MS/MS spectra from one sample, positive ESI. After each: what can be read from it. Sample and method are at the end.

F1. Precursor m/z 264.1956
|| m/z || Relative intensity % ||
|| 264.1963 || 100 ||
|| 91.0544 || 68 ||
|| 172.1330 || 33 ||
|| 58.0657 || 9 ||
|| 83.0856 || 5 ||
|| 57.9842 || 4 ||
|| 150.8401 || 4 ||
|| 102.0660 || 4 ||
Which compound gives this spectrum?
C16H26NO2+; most likely C16H26NO2 as [M]+. No structure assigned. Class: Benzene and substituted derivatives. Retention 165 s.
Annotated peaks: 58.0657: C3H8N+ | 83.0856: C6H11+ | 91.0544: C7H7+ | 172.1330: C9H18NO2+ | 264.1963: precursor
Chance of each structure for C16H26NO2 [M]+: C[N+](C)(CCCCCCC(=O)O)Cc1ccccc1 (in silico), p=18% | other, p=82%

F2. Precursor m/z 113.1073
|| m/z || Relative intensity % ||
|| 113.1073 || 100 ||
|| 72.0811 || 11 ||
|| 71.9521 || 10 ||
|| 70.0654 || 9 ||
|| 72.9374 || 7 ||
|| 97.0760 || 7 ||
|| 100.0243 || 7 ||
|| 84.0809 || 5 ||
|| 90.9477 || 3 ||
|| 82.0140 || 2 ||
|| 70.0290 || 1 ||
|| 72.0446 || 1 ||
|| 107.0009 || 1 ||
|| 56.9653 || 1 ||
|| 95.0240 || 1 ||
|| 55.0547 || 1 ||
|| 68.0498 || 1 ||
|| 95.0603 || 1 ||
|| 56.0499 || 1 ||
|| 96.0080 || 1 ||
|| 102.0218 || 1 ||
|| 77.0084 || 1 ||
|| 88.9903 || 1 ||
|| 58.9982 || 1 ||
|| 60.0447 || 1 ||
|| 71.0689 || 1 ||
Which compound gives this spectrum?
Ion formula C6H13N2+; adduct and structure open. Retention 15 s.
Annotated peaks: 55.0547: C4H7+ | 56.0499: C3H6N+ | 68.0498: C4H6N+ | 70.0654: C4H8N+ | 72.0811: C4H10N+ | 84.0809: C5H10N+ | 97.0760: C5H9N2+ | 113.1073: precursor

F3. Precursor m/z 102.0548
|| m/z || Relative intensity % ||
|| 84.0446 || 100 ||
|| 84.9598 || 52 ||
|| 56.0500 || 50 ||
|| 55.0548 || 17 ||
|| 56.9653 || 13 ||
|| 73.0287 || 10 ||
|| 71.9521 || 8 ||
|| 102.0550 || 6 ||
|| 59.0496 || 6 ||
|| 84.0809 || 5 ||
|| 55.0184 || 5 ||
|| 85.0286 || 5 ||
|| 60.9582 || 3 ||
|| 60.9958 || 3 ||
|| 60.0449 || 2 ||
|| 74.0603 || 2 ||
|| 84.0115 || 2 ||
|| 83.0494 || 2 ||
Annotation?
Ion formula C4H8NO2+; adduct and structure open. Retention 21 s.
Annotated peaks: 55.0184: C3H3O+ | 56.0500: C3H6N+ | 59.0496: C3H7O+ | 73.0287: C3H5O2+ | 84.0446: C4H6NO+ | 85.0286: C4H5O2+ | 102.0550: precursor

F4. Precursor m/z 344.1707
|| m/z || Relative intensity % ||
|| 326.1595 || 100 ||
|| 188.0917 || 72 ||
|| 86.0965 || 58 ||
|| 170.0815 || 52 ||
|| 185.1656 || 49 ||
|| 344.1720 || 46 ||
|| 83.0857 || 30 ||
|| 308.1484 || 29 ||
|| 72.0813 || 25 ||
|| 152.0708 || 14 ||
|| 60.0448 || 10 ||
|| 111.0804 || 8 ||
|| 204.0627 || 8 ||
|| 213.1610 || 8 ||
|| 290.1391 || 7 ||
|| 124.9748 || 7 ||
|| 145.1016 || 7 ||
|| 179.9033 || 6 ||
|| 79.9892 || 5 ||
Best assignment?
Formula C16H25NO7 ([M+H]+), rings plus double bonds: 5. No structure assigned. Retention 168 s.
Annotated peaks: 60.0448: C2H6NO+ | 72.0813: C4H10N+ | 83.0857: C6H11+ | 86.0965: C5H12N+ | 111.0804: C7H11O+ | 145.1016: C11H13+ | 152.0708: C8H10NO2+ | 170.0815: C8H12NO3+ | 188.0917: C8H14NO4+ | 290.1391: C16H20NO4+ | 308.1484: C16H22NO5+ | 326.1595: C16H24NO6+ | 344.1720: precursor

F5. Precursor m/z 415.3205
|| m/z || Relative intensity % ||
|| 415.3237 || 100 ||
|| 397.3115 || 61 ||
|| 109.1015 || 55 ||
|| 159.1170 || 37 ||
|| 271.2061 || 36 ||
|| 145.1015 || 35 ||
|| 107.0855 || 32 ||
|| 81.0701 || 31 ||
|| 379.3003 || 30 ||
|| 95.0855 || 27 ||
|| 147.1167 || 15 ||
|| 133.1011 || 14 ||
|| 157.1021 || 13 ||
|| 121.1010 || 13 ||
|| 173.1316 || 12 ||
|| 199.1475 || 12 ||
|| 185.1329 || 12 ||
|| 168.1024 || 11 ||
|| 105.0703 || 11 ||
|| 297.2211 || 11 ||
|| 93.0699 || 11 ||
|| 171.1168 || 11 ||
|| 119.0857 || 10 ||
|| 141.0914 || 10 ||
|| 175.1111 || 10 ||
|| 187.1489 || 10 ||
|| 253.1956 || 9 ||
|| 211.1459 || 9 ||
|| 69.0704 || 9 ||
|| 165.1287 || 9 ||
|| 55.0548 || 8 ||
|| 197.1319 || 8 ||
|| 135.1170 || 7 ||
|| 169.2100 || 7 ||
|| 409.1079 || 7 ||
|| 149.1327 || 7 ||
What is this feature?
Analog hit: 7-Oxocholesterol | CC(C)CCCC(C)C1CCC2C3C(=O)C=C4CC(O)CCC4(C)C3CCC12C | [M+H]+ | delta +13.9793 | +O -H2. Formula C27H42O3, [M+H]+. The scaffold is a hypothesis. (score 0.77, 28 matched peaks). Retention 217 s.
Annotated peaks: 69.0704: C5H9+ | 81.0701: C6H9+ | 93.0699: C7H9+ | 95.0855: C7H11+ | 105.0703: C8H9+ | 107.0855: C8H11+ | 109.1015: C8H13+ | 119.0857: C9H11+ | 121.1010: C9H13+ | 133.1011: C10H13+ | 135.1170: C10H15+ | 145.1015: C11H13+ | 147.1167: C11H15+ | 149.1327: C11H17+ | 157.1021: C12H13+ | 159.1170: C12H15+ | 171.1168: C13H15+ | 175.1111: C12H15O+ | 185.1329: C14H17+ | 187.1489: C14H19+ | 197.1319: C15H17+ | 199.1475: C15H19+ | 253.1956: C19H25+ | 271.2061: C19H27O+ | 379.3003: C27H39O+ | 397.3115: C27H41O2+ | 415.3237: precursor

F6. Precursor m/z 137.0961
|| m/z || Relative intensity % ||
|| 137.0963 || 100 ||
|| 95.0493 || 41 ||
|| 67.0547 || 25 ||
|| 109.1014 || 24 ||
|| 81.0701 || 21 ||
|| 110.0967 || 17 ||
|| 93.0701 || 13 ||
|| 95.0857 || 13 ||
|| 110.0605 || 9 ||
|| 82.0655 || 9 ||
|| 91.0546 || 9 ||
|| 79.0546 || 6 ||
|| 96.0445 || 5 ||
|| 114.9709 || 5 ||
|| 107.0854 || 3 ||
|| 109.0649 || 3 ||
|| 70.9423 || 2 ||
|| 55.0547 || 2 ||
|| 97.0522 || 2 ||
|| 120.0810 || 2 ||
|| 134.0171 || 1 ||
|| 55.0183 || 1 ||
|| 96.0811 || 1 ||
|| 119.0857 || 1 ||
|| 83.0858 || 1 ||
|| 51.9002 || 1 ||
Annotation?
Ion formula C9H13O+; adduct and structure open. Retention 155 s.
Annotated peaks: 55.0547: C4H7+ | 67.0547: C5H7+ | 79.0546: C6H7+ | 81.0701: C6H9+ | 91.0546: C7H7+ | 93.0701: C7H9+ | 95.0493: C6H7O+ | 95.0857: C7H11+ | 107.0854: C8H11+ | 109.0649: C7H9O+ | 109.1014: C8H13+ | 137.0963: precursor

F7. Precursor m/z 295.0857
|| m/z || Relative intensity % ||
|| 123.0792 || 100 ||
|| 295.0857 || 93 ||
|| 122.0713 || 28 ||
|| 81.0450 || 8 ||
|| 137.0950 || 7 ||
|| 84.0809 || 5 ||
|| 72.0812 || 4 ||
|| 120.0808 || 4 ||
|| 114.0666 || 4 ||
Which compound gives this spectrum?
C12H15N4O3S+; most likely C12H14N4O3S as [M+H]+. No structure assigned. Retention 29 s.
Annotated peaks: 72.0812: C4H10N+ | 81.0450: C4H5N2+ | 84.0809: C5H10N+ | 122.0713: C6H8N3+ | 123.0792: C6H9N3+• | 295.0857: precursor
Chance of each structure for C12H14N4O3S [M+H]+: Cc1ncc(Cn2c(C)c(CC(=O)O)sc2=O)c(N)n1 (in silico), p=13% | other, p=87%

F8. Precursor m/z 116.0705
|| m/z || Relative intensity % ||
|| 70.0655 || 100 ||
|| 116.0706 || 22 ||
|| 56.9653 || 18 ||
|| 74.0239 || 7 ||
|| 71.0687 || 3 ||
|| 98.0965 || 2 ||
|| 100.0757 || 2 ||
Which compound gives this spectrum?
[M+H]+ of C5H9NO2: Proline, O=C(O)C1CCCN1. Retention 14 s.
Annotated peaks: 70.0655: C4H8N+ pyrrolinium (proline/pyrrolidine immonium) | 74.0239: C2H4NO2+ | 116.0706: precursor
Chance of each structure for C5H9NO2 [M+H]+: Proline, O=C(O)C1CCCN1, p=92% | other, p=8%

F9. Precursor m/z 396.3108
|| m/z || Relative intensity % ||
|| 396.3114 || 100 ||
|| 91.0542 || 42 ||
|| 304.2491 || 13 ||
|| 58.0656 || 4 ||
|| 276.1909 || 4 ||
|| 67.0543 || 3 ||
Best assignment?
Tentative composition C23H42NO4+. Retention 160 s.
Annotated peaks: 58.0656: C3H8N+ | 67.0543: C5H7+ | 91.0542: C7H7+ | 304.2491: C16H34NO4+ | 396.3114: precursor

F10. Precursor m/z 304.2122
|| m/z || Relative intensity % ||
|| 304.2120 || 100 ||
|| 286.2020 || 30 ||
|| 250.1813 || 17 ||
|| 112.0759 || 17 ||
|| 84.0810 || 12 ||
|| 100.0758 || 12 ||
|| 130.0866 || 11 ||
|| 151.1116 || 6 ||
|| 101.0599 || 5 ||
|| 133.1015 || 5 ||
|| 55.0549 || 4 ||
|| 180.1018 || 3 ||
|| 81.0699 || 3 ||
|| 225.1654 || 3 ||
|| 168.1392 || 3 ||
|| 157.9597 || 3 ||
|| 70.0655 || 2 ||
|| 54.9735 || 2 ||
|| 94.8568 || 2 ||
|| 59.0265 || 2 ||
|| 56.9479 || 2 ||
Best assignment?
C15H30NO5+; most likely C15H29NO5 as [M+H]+. No structure assigned. Retention 160 s.
Annotated peaks: 55.0549: C4H7+ | 70.0655: C4H8N+ | 81.0699: C6H9+ | 84.0810: C5H10N+ | 100.0758: C5H10NO+ | 101.0599: C5H9O2+ | 112.0759: C6H10NO+ | 130.0866: C6H12NO2+ | 133.1015: C10H13+ | 151.1116: C10H15O+ | 168.1392: C10H18NO+ | 250.1813: C15H24NO2+ | 286.2020: C15H28NO4+ | 304.2120: precursor

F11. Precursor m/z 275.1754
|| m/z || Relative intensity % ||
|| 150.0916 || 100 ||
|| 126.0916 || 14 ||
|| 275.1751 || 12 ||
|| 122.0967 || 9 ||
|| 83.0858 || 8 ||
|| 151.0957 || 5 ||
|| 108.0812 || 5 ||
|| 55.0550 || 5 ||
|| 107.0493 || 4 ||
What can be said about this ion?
C16H23N2O2+; most likely C16H22N2O2 as [M+H]+. No structure assigned. Retention 189 s.
Annotated peaks: 55.0550: C4H7+ | 83.0858: C6H11+ | 108.0812: C7H10N+ | 122.0967: C8H12N+ | 126.0916: C7H12NO+ | 150.0916: C9H12NO+ | 275.1751: precursor

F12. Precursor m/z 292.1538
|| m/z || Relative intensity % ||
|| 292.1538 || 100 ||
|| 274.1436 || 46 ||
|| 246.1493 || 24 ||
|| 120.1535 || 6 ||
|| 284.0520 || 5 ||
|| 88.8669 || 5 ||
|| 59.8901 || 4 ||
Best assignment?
C16H22NO4+; most likely C16H21NO4 as [M+H]+. No structure assigned. Retention 126 s.
Annotated peaks: 246.1493: C15H20NO2+ | 274.1436: C16H20NO3+ | 292.1538: precursor

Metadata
Organism or sample type: Rattus norvegicus
Instrument: Q Exactive
Study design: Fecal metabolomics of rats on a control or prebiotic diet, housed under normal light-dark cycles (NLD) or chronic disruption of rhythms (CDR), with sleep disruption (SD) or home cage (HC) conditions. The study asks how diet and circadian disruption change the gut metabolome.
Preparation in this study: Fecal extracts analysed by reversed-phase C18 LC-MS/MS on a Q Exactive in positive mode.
This injection: setting: chronic disruption of rhythms; treatment: control diet; material: feces
Study: ONR Primary - Rat - fecal
